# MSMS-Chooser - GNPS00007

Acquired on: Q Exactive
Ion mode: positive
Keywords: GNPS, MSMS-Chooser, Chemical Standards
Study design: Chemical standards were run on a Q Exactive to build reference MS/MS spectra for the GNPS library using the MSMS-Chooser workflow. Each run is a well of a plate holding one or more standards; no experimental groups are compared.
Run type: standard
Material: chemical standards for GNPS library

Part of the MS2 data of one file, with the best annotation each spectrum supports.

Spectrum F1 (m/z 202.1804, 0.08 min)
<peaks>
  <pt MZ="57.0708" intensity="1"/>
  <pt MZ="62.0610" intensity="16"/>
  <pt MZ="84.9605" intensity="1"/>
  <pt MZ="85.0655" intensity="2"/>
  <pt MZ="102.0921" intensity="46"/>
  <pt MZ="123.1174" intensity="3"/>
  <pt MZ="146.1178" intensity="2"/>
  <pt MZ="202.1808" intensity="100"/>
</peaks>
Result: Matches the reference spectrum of 4-Hydroxy-1-(2-hydroxyethyl)-2,2,6,6-tetramethylpiperidine. Formula C11H23NO2, ion [M+H]+, structure CC1(C)CC(O)CC(C)(C)N1CCO.
Peaks: m/z 62.0610 C2H8NO+; m/z 85.0655 C5H9O+; m/z 102.0921 C5H12NO+; m/z 123.1174 C9H15+; m/z 146.1178 C7H16NO2+; m/z 202.1808 C11H24NO2+ (precursor)

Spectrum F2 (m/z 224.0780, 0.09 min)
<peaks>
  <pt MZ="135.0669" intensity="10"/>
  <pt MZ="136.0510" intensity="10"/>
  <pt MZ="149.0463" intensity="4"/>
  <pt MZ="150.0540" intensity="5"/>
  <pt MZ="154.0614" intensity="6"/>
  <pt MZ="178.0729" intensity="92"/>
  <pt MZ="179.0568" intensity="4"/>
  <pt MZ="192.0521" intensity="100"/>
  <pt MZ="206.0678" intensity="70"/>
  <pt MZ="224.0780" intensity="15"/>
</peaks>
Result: Likely formula C8H9N5O3 ([M+H]+, ion C8H10N5O3+). Class: Pteridines and derivatives.
Peaks: m/z 135.0669 C6H7N4+; m/z 136.0510 C6H6N3O+; m/z 149.0463 C6H5N4O+; m/z 154.0614 C6H8N3O2+; m/z 178.0729 C7H8N5O+; m/z 192.0521 C7H6N5O2+; m/z 206.0678 C8H8N5O2+; m/z 224.0780 C8H10N5O3+ (precursor)
Structure candidates for C8H9N5O3 [M+H]+, most likely first: 2-amino-6-[(1S)-1,2-dihydroxyethyl]-3H-pteridin-4-one, Nc1nc2ncc(C(O)CO)nc2c(=O)[nH]1 (0.21); Asperopterin B, Cn1c(=O)c(CO)nc2c(=O)[nH]c(N)nc21 (0.05); none of these (0.74)

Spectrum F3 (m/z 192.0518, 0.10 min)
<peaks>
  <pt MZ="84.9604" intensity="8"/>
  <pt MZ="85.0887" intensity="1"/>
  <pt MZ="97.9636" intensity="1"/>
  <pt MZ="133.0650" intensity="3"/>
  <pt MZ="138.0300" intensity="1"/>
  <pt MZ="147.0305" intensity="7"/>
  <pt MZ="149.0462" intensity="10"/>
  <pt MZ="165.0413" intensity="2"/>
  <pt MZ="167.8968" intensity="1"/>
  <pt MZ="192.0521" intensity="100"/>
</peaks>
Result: The ion is C7H6N5O2+. Possibly formed in the source.
Peaks: m/z 138.0300 C5H4N3O2+; m/z 149.0462 C6H5N4O+; m/z 165.0413 C6H5N4O2+; m/z 192.0521 C7H6N5O2+ (precursor)

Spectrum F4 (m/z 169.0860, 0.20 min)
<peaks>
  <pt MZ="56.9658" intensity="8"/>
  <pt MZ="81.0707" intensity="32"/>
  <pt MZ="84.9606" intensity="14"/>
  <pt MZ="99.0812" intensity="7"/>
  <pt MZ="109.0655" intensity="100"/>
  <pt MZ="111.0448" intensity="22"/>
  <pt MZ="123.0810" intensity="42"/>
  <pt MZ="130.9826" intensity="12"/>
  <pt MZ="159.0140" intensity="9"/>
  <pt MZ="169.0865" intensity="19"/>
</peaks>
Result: Likely formula C9H12O3 ([M+H]+, ion C9H13O3+).
Peaks: m/z 81.0707 C6H9+; m/z 99.0812 C6H11O+; m/z 109.0655 C7H9O+; m/z 111.0448 C6H7O2+; m/z 123.0810 C8H11O+; m/z 169.0865 C9H13O3+ (precursor)
Structure candidates for C9H12O3 [M+H]+, most likely first: 3-methyl-2-(3-oxobutyl)-2H-furan-5-one, CC(=O)CCC1OC(=O)C=C1C (0.18); 3,5-dimethyl-5-(2-oxopropyl)furan-2-one, CC(=O)CC1(C)C=C(C)C(=O)O1 (0.14); CC(=O)CCC1=C(C)COC1=O (in silico) (0.07); CC(=O)CC1OC(=O)C(C)=C1C (in silico) (0.03); none of these (0.58)
